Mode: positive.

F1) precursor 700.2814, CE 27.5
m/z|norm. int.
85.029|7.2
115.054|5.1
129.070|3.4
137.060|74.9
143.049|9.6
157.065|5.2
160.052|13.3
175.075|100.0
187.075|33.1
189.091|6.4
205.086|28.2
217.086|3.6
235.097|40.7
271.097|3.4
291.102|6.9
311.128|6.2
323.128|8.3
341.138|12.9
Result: C32H42O16, seen as [M+NH4]+. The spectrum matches Pinoresinol diglucoside, COc1cc(C2OCC3C(c4ccc(OC5OC(CO)C(O)C(O)C5O)c(OC)c4)OCC23)ccc1OC1OC(CO)C(O)C(O)C1O (MSI level 2). Isomers are not excluded. Belongs to Lignans, neolignans and related compounds > Lignan glycosides.
Assigned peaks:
  85.029 C4H5O2+
  115.054 C9H7+
  129.070 C10H9+
  137.060 C8H9O2+
  143.049 C10H7O+
  157.065 C11H9O+
  160.052 C10H8O2+•
  175.075 C11H11O2+
  187.075 C12H11O2+
  189.091 C12H13O2+
  205.086 C12H13O3+
  217.086 C13H13O3+
  235.097 C13H15O4+
  271.097 C16H15O4+
  323.128 C20H19O4+
  341.138 C20H21O5+

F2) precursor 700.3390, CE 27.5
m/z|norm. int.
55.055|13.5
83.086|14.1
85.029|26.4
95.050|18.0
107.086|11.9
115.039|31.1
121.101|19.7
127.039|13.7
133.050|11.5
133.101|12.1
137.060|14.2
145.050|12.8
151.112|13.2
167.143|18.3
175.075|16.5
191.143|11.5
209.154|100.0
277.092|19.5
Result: Likely formula C30H50O17 ([M+NH4]+, ion C30H54NO17+). Estimated probability 0.95.
Assigned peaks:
  55.055 C4H7+
  83.086 C6H11+
  85.029 C4H5O2+
  95.050 C6H7O+
  107.086 C8H11+
  115.039 C5H7O3+
  121.101 C9H13+
  127.039 C6H7O3+
  133.050 C5H9O4+
  133.101 C10H13+
  137.060 C8H9O2+
  145.050 C6H9O4+
  151.112 C10H15O+
  167.143 C11H19O+
  175.075 C11H11O2+
  191.143 C13H19O+
  209.154 C13H21O2+
  277.092 C11H17O8+

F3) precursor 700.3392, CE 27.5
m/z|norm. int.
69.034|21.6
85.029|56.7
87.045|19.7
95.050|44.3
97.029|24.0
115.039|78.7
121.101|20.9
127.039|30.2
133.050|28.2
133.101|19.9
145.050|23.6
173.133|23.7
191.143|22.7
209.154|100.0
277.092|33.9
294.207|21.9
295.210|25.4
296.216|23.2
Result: Ion formula C30H54NO17+; adduct and structure open. Estimated probability 0.98.
Assigned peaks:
  69.034 C4H5O+
  85.029 C4H5O2+
  87.045 C4H7O2+
  95.050 C6H7O+
  97.029 C5H5O2+
  115.039 C5H7O3+
  121.101 C9H13+
  127.039 C6H7O3+
  133.050 C5H9O4+
  133.101 C10H13+
  145.050 C6H9O4+
  173.133 C13H17+
  191.143 C13H19O+
  209.154 C13H21O2+
  277.092 C11H17O8+
  294.207 C17H28NO3+

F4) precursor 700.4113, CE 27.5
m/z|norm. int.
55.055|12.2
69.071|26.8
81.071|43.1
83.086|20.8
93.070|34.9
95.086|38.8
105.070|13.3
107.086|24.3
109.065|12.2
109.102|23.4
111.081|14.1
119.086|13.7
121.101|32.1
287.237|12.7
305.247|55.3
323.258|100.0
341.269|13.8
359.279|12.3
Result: Likely formula C32H58O15 ([M+NH4]+, ion C32H62NO15+). Class: Prenol lipids. Estimated probability 0.91.
Assigned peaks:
  55.055 C4H7+
  69.071 C5H9+
  81.071 C6H9+
  83.086 C6H11+
  93.070 C7H9+
  95.086 C7H11+
  105.070 C8H9+
  107.086 C8H11+
  109.065 C7H9O+
  109.102 C8H13+
  111.081 C7H11O+
  119.086 C9H11+
  121.101 C9H13+
  287.237 C20H31O+
  305.247 C20H33O2+
  323.258 C20H35O3+
  341.269 C20H37O4+
  359.279 C20H39O5+

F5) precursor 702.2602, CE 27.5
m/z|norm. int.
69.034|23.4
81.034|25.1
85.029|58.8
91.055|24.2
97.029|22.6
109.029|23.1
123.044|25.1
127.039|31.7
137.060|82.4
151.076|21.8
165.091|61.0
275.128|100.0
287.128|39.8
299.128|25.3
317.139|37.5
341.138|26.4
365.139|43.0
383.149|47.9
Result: Likely formula C31H40O17 ([M+NH4]+, ion C31H44NO17+). Class: Stilbenes. Estimated probability 0.99.
Assigned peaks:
  69.034 C4H5O+
  81.034 C5H5O+
  85.029 C4H5O2+
  91.055 C7H7+
  97.029 C5H5O2+
  109.029 C6H5O2+
  123.044 C7H7O2+
  127.039 C6H7O3+
  137.060 C8H9O2+
  151.076 C9H11O2+
  165.091 C10H13O2+
  275.128 C16H19O4+
  287.128 C17H19O4+
  299.128 C18H19O4+
  317.139 C18H21O5+
  341.138 C20H21O5+
  365.139 C22H21O5+
  383.149 C22H23O6+

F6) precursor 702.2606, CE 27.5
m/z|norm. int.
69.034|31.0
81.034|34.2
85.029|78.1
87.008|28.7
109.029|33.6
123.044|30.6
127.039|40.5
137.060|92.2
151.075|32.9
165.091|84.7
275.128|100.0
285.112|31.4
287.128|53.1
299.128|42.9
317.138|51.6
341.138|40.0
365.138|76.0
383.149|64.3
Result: Likely formula C31H40O17 ([M+NH4]+, ion C31H44NO17+). Class: Stilbenes. Estimated probability 0.98.
Assigned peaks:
  69.034 C4H5O+
  81.034 C5H5O+
  85.029 C4H5O2+
  87.008 C3H3O3+
  109.029 C6H5O2+
  123.044 C7H7O2+
  127.039 C6H7O3+
  137.060 C8H9O2+
  151.075 C9H11O2+
  165.091 C10H13O2+
  275.128 C16H19O4+
  285.112 C17H17O4+
  287.128 C17H19O4+
  299.128 C18H19O4+
  317.138 C18H21O5+
  341.138 C20H21O5+
  365.138 C22H21O5+
  383.149 C22H23O6+

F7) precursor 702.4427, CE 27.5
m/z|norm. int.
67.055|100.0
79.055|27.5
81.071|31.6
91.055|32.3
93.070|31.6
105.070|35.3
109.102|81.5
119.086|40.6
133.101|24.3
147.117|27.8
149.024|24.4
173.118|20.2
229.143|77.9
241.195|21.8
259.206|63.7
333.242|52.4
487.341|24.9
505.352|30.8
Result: Likely formula C36H60O12 ([M+NH4]+, ion C36H64NO12+). Estimated probability 0.94.
Assigned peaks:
  67.055 C5H7+
  79.055 C6H7+
  81.071 C6H9+
  91.055 C7H7+
  93.070 C7H9+
  105.070 C8H9+
  109.102 C8H13+
  119.086 C9H11+
  133.101 C10H13+
  147.117 C11H15+
  149.024 C8H5O3+
  173.118 C9H17O3+
  229.143 C12H21O4+
  241.195 C18H25+
  259.206 C18H27O+
  333.242 C21H33O3+
  505.352 C30H49O6+ (C6H15NO6 lost)

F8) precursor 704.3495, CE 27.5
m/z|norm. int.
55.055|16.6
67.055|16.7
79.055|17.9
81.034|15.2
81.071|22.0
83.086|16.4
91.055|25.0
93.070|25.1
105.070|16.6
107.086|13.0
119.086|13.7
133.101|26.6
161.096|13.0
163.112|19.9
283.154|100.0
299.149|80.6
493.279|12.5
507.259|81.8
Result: Likely formula C33H50O15 ([M+NH4]+, ion C33H54NO15+). Estimated probability 0.97.
Assigned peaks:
  55.055 C4H7+
  67.055 C5H7+
  79.055 C6H7+
  81.034 C5H5O+
  81.071 C6H9+
  83.086 C6H11+
  91.055 C7H7+
  93.070 C7H9+
  105.070 C8H9+
  107.086 C8H11+
  119.086 C9H11+
  133.101 C10H13+
  161.096 C11H13O+
  163.112 C11H15O+
  283.154 C15H23O5+
  299.149 C15H23O6+
  493.279 C27H41O8+
  507.259 C27H39O9+ (C6H15NO6 lost)

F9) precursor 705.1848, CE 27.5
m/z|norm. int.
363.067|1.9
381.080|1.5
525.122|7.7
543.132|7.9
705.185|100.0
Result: Likely formula C27H38O20 ([M+Na]+, ion C27H38NaO20+). Estimated probability 0.95.
Assigned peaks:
  381.080 C15H18NaO10+
  525.122 C21H26NaO14+ (C6H12O6 lost)
  543.132 C21H28NaO15+ (C6H10O5 lost)
  705.185 C27H38NaO20+ precursor

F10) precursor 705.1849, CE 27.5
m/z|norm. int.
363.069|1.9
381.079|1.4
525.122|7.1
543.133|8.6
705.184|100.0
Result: Likely formula C27H38O20 ([M+Na]+, ion C27H38NaO20+). Estimated probability 0.96.
Assigned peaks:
  363.069 C15H16NaO9+
  381.079 C15H18NaO10+
  525.122 C21H26NaO14+ (C6H12O6 lost)
  543.133 C21H28NaO15+ (C6H10O5 lost)
  705.184 C27H38NaO20+ precursor

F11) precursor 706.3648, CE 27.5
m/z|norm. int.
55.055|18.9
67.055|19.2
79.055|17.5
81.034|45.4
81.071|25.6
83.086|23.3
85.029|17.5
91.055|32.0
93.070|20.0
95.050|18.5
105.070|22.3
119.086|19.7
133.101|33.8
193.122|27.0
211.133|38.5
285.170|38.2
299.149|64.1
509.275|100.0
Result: Likely formula C33H52O15 ([M+NH4]+, ion C33H56NO15+). Estimated probability 0.98.
Assigned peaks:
  55.055 C4H7+
  67.055 C5H7+
  79.055 C6H7+
  81.034 C5H5O+
  81.071 C6H9+
  83.086 C6H11+
  85.029 C4H5O2+
  91.055 C7H7+
  93.070 C7H9+
  95.050 C6H7O+
  105.070 C8H9+
  119.086 C9H11+
  133.101 C10H13+
  193.122 C12H17O2+
  211.133 C12H19O3+
  285.170 C15H25O5+
  299.149 C15H23O6+
  509.275 C27H41O9+ (C6H15NO6 lost)

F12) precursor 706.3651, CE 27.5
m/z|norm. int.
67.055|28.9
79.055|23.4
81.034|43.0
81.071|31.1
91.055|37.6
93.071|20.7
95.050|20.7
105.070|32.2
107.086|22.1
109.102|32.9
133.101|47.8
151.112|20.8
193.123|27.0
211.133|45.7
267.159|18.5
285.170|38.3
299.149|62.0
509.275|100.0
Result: Likely formula C33H52O15 ([M+NH4]+, ion C33H56NO15+). Estimated probability 0.97.
Assigned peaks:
  67.055 C5H7+
  79.055 C6H7+
  81.034 C5H5O+
  81.071 C6H9+
  91.055 C7H7+
  93.071 C7H9+
  95.050 C6H7O+
  105.070 C8H9+
  107.086 C8H11+
  109.102 C8H13+
  133.101 C10H13+
  151.112 C10H15O+
  193.123 C12H17O2+
  211.133 C12H19O3+
  267.159 C15H23O4+
  285.170 C15H25O5+
  299.149 C15H23O6+
  509.275 C27H41O9+ (C6H15NO6 lost)

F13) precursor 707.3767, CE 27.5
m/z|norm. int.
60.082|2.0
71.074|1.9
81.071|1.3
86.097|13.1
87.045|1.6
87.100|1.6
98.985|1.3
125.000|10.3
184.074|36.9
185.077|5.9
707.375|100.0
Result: Not annotated.

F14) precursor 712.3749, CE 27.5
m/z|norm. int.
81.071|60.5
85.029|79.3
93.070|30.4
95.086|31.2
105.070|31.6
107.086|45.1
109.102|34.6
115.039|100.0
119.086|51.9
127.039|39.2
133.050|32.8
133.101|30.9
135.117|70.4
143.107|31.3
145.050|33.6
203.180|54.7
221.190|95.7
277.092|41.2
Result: Likely formula C32H54O16 ([M+NH4]+, ion C32H58NO16+). Class: Prenol lipids. Estimated probability 0.96.
Assigned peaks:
  81.071 C6H9+
  85.029 C4H5O2+
  93.070 C7H9+
  95.086 C7H11+
  105.070 C8H9+
  107.086 C8H11+
  109.102 C8H13+
  115.039 C5H7O3+
  119.086 C9H11+
  127.039 C6H7O3+
  133.050 C5H9O4+
  133.101 C10H13+
  135.117 C10H15+
  143.107 C8H15O2+
  145.050 C6H9O4+
  203.180 C15H23+
  221.190 C15H25O+
  277.092 C11H17O8+

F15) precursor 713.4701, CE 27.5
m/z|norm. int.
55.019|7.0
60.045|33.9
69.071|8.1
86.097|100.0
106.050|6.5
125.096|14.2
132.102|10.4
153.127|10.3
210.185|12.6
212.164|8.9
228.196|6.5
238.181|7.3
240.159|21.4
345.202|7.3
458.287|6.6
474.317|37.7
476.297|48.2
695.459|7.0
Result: Likely formula C36H64N4O10 ([M+H]+, ion C36H65N4O10+). Class: Peptidomimetics. Estimated probability 0.98.
Assigned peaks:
  55.019 C3H3O+
  60.045 C2H6NO+
  69.071 C5H9+
  86.097 C5H12N+
  106.050 C3H8NO3+
  125.096 C8H13O+
  132.102 C6H14NO2+
  153.127 C10H17O+
  210.185 C13H24NO+
  212.164 C12H22NO2+
  228.196 C13H26NO2+
  238.181 C14H24NO2+
  240.159 C13H22NO3+
  345.202 C16H29N2O6+
  458.287 C22H40N3O7+
  474.317 C23H44N3O7+
  476.297 C22H42N3O8+
  695.459 C36H63N4O9+ (H2O lost)
Ranked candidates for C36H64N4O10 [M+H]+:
  Icosalide A1, CCCCCCCC1CC(=O)NC(CO)C(=O)NC(CC(C)C)C(=O)OC(CCCCC)CC(=O)NC(CC(C)C)C(=O)NC(CO)C(=O)O1 (15%)
  other (85%)

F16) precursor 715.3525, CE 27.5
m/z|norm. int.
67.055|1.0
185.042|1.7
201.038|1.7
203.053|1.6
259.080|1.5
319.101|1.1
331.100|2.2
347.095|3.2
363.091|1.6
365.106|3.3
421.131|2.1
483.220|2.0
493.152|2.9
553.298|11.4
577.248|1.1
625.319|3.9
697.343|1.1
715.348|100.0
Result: Likely formula C33H56O15 ([M+Na]+, ion C33H56NaO15+). Estimated probability 0.91.
Assigned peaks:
  67.055 C5H7+
  185.042 C6H10NaO5+
  201.038 C6H10NaO6+
  203.053 C6H12NaO6+
  319.101 C11H20NaO9+
  331.100 C12H20NaO9+
  347.095 C12H20NaO10+
  365.106 C12H22NaO11+
  421.131 C15H26NaO12+
  483.220 C22H36NaO10+
  493.152 C18H30NaO14+
  553.298 C27H46NaO10+ (C6H10O5 lost)
  625.319 C30H50NaO12+ (C3H6O3 lost)
  697.343 C33H54NaO14+ (H2O lost)
  715.348 C33H56NaO15+ precursor

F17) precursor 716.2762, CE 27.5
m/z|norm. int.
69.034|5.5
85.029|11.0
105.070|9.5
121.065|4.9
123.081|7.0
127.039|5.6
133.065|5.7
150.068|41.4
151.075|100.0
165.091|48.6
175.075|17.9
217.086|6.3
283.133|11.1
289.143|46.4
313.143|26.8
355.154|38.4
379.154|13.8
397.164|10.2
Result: Likely formula C32H42O17 ([M+NH4]+, ion C32H46NO17+). Estimated probability 0.75.
Assigned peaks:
  69.034 C4H5O+
  85.029 C4H5O2+
  105.070 C8H9+
  121.065 C8H9O+
  123.081 C8H11O+
  127.039 C6H7O3+
  133.065 C9H9O+
  150.068 C9H10O2+•
  151.075 C9H11O2+
  165.091 C10H13O2+
  175.075 C11H11O2+
  217.086 C13H13O3+
  283.133 C18H19O3+
  289.143 C17H21O4+
  313.143 C19H21O4+
  355.154 C21H23O5+
  379.154 C23H23O5+
  397.164 C23H25O6+

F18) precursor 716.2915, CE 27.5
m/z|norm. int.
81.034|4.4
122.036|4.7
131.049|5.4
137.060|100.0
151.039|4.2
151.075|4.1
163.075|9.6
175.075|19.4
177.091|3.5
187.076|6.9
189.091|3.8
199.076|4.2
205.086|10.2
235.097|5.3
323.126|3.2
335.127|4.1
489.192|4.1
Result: Likely formula C36H42O14 ([M+NH4]+, ion C36H46NO14+). Estimated probability 0.96.
Assigned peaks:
  81.034 C5H5O+
  131.049 C9H7O+
  137.060 C8H9O2+
  151.039 C8H7O3+
  151.075 C9H11O2+
  163.075 C10H11O2+
  175.075 C11H11O2+
  187.076 C12H11O2+
  199.076 C13H11O2+
  205.086 C12H13O3+
  235.097 C13H15O4+
  335.127 C21H19O4+
  489.192 C29H29O7+

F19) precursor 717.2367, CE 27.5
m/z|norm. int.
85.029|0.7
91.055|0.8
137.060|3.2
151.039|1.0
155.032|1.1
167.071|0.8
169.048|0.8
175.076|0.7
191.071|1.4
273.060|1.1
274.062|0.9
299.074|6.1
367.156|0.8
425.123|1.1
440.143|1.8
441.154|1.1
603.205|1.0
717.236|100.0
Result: Likely formula C33H42O16 ([M+Na]+, ion C33H42NaO16+). Class: Lignan glycosides. Estimated probability 0.97.
Assigned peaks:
  85.029 C4H5O2+
  91.055 C7H7+
  137.060 C8H9O2+
  151.039 C8H7O3+
  155.032 C5H8NaO4+
  167.071 C9H11O3+
  169.048 C6H10NaO4+
  175.076 C11H11O2+
  191.071 C11H11O3+
  273.060 C11H13O8+
  274.062 C18H10O3+•
  299.074 C11H16NaO8+
  367.156 C13H28NaO10+
  425.123 C23H21O8+
  440.143 C22H25NaO8+•
  717.236 C33H42NaO16+ precursor

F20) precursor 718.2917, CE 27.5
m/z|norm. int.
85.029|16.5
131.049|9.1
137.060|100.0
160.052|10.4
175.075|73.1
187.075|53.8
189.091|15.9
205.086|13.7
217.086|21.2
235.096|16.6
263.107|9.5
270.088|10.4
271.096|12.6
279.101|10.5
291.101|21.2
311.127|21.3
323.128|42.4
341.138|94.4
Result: Likely formula C32H44O17 ([M+NH4]+, ion C32H48NO17+). Estimated probability 0.99.
Assigned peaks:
  85.029 C4H5O2+
  131.049 C9H7O+
  137.060 C8H9O2+
  160.052 C10H8O2+•
  175.075 C11H11O2+
  187.075 C12H11O2+
  189.091 C12H13O2+
  205.086 C12H13O3+
  217.086 C13H13O3+
  235.096 C13H15O4+
  263.107 C18H15O2+
  270.088 C16H14O4+•
  271.096 C16H15O4+
  279.101 C18H15O3+
  291.101 C19H15O3+
  311.127 C19H19O4+
  323.128 C20H19O4+
  341.138 C20H21O5+

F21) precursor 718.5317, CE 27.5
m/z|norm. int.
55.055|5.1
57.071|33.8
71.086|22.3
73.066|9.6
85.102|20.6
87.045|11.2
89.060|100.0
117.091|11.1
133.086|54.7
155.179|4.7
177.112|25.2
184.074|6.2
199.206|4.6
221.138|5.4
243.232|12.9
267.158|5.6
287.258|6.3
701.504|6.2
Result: Likely formula C35H72O13 ([M+NH4]+, ion C35H76NO13+). Class: Organooxygen compounds. Estimated probability 0.98.
Assigned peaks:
  55.055 C4H7+
  57.071 C4H9+
  71.086 C5H11+
  73.066 C4H9O+
  85.102 C6H13+
  87.045 C4H7O2+
  89.060 C4H9O2+
  117.091 C6H13O2+
  133.086 C6H13O3+
  155.179 C11H23+
  177.112 C8H17O4+
  199.206 C13H27O+
  221.138 C10H21O5+
  243.232 C15H31O2+
  267.158 C15H23O4+
  287.258 C17H35O3+
  701.504 C35H73O13+ (NH3 lost)
Ranked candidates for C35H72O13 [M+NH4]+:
  CCCCCCCCCCCOCCOCCOCCOCCOCCOCCOCCOCCOCCOCCOCCOCCO (48%)
  other (52%)

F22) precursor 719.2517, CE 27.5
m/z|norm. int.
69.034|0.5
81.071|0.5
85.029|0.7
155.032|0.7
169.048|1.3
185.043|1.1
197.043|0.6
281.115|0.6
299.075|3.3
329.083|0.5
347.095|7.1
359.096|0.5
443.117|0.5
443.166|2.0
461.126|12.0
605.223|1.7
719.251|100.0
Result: Likely formula C33H44O16 ([M+Na]+, ion C33H44NaO16+). Estimated probability 0.93.
Assigned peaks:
  69.034 C4H5O+
  81.071 C6H9+
  85.029 C4H5O2+
  155.032 C5H8NaO4+
  169.048 C6H10NaO4+
  185.043 C6H10NaO5+
  197.043 C7H10NaO5+
  281.115 C16H18NaO3+
  299.075 C11H16NaO8+
  347.095 C12H20NaO10+
  359.096 C15H19O10+
  443.166 C22H28NaO8+
  461.126 C17H26NaO13+
  605.223 C30H37O13+ (C3H7NaO3 lost)
  719.251 C33H44NaO16+ precursor

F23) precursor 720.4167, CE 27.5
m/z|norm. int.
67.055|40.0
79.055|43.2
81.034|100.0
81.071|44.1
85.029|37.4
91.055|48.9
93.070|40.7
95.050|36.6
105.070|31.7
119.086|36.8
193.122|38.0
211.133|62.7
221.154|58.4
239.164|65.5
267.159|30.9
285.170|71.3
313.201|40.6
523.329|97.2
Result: Ion formula C35H62NO14+; adduct and structure open. Estimated probability 0.95.
Assigned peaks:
  67.055 C5H7+
  79.055 C6H7+
  81.034 C5H5O+
  81.071 C6H9+
  85.029 C4H5O2+
  91.055 C7H7+
  93.070 C7H9+
  95.050 C6H7O+
  105.070 C8H9+
  119.086 C9H11+
  193.122 C12H17O2+
  211.133 C12H19O3+
  221.154 C14H21O2+
  239.164 C14H23O3+
  267.159 C15H23O4+
  285.170 C15H25O5+
  313.201 C17H29O5+
  523.329 C32H45NO5+•

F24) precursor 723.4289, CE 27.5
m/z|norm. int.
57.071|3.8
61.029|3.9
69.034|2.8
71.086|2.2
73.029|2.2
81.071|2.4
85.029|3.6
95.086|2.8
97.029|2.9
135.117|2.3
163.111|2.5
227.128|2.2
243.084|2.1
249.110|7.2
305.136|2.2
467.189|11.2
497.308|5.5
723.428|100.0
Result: Likely formula C37H64O12 ([M+Na]+, ion C37H64NaO12+). Estimated probability 0.95.
Assigned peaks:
  57.071 C4H9+
  61.029 C2H5O2+
  69.034 C4H5O+
  71.086 C5H11+
  73.029 C3H5O2+
  81.071 C6H9+
  85.029 C4H5O2+
  95.086 C7H11+
  97.029 C5H5O2+
  135.117 C10H15+
  163.111 C11H15O+
  227.128 C12H19O4+
  243.084 C9H16NaO6+
  249.110 C12H18NaO4+
  305.136 C15H22NaO5+
  467.189 C21H32NaO10+
  497.308 C25H46NaO8+
  723.428 C37H64NaO12+ precursor

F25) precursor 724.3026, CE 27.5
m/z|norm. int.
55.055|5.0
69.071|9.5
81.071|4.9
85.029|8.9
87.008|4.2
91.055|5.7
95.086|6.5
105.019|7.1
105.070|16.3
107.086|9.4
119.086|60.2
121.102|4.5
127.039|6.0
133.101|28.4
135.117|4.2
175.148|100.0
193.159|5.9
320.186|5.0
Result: Level 4: C31H46O18 | [M+NH4]+.
Assigned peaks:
  55.055 C4H7+
  69.071 C5H9+
  81.071 C6H9+
  85.029 C4H5O2+
  87.008 C3H3O3+
  91.055 C7H7+
  95.086 C7H11+
  105.019 C3H5O4+
  105.070 C8H9+
  107.086 C8H11+
  119.086 C9H11+
  121.102 C9H13+
  127.039 C6H7O3+
  133.101 C10H13+
  135.117 C10H15+
  175.148 C13H19+
  193.159 C13H21O+
  320.186 C18H26NO4+

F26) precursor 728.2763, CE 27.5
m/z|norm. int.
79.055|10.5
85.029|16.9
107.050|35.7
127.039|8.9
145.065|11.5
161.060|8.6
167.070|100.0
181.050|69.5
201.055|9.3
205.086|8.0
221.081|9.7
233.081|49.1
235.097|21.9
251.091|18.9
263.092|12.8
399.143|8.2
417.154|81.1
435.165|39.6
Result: Likely formula C33H42O17 ([M+NH4]+, ion C33H46NO17+). Class: Lignan glycosides. Estimated probability 0.98.
Assigned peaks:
  79.055 C6H7+
  85.029 C4H5O2+
  107.050 C7H7O+
  127.039 C6H7O3+
  145.065 C10H9O+
  161.060 C10H9O2+
  167.070 C9H11O3+
  181.050 C9H9O4+
  201.055 C12H9O3+
  205.086 C12H13O3+
  221.081 C12H13O4+
  233.081 C13H13O4+
  235.097 C13H15O4+
  251.091 C13H15O5+
  263.092 C14H15O5+
  399.143 C22H23O7+
  417.154 C22H25O8+
  435.165 C22H27O9+

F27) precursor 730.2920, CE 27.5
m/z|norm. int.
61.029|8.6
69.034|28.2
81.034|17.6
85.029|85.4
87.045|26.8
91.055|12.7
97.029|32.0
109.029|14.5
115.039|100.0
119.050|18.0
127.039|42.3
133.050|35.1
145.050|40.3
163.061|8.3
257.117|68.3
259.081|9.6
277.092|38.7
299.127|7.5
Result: Likely formula C33H44O17 ([M+NH4]+, ion C33H48NO17+). Estimated probability 0.97.
Assigned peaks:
  61.029 C2H5O2+
  69.034 C4H5O+
  81.034 C5H5O+
  85.029 C4H5O2+
  87.045 C4H7O2+
  91.055 C7H7+
  97.029 C5H5O2+
  109.029 C6H5O2+
  115.039 C5H7O3+
  119.050 C8H7O+
  127.039 C6H7O3+
  133.050 C5H9O4+
  145.050 C6H9O4+
  163.061 C6H11O5+
  257.117 C16H17O3+
  259.081 C11H15O7+
  277.092 C11H17O8+
  299.127 C18H19O4+
Ranked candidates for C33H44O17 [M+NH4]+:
  COc1cc(C=Cc2ccc(OC3OC(COC4OCC(O)(CO)C4O)C(O)C(O)C3OC3OC(CO)C(O)C(O)C3O)cc2)cc(OC)c1 (in silico) (11%)
  other (89%)

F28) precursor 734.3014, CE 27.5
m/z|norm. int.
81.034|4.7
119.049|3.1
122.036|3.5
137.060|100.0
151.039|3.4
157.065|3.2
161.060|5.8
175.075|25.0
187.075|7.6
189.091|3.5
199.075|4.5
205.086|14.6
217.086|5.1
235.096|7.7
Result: Likely formula C36H44O15 ([M+NH4]+, ion C36H48NO15+). Estimated probability 0.99.
Assigned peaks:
  81.034 C5H5O+
  137.060 C8H9O2+
  161.060 C10H9O2+
  175.075 C11H11O2+
  187.075 C12H11O2+
  199.075 C13H11O2+
  205.086 C12H13O3+
  217.086 C13H13O3+
  235.096 C13H15O4+

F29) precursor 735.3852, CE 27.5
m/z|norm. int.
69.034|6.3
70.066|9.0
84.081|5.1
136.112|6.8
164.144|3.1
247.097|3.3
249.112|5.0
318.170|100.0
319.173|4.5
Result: No annotation.

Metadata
Species named by the depositors: Stemona japonica
MS platform: Q Exactive
Data set: Reference metabolome of Stemona japonica, several tissues, redundant spectra removed
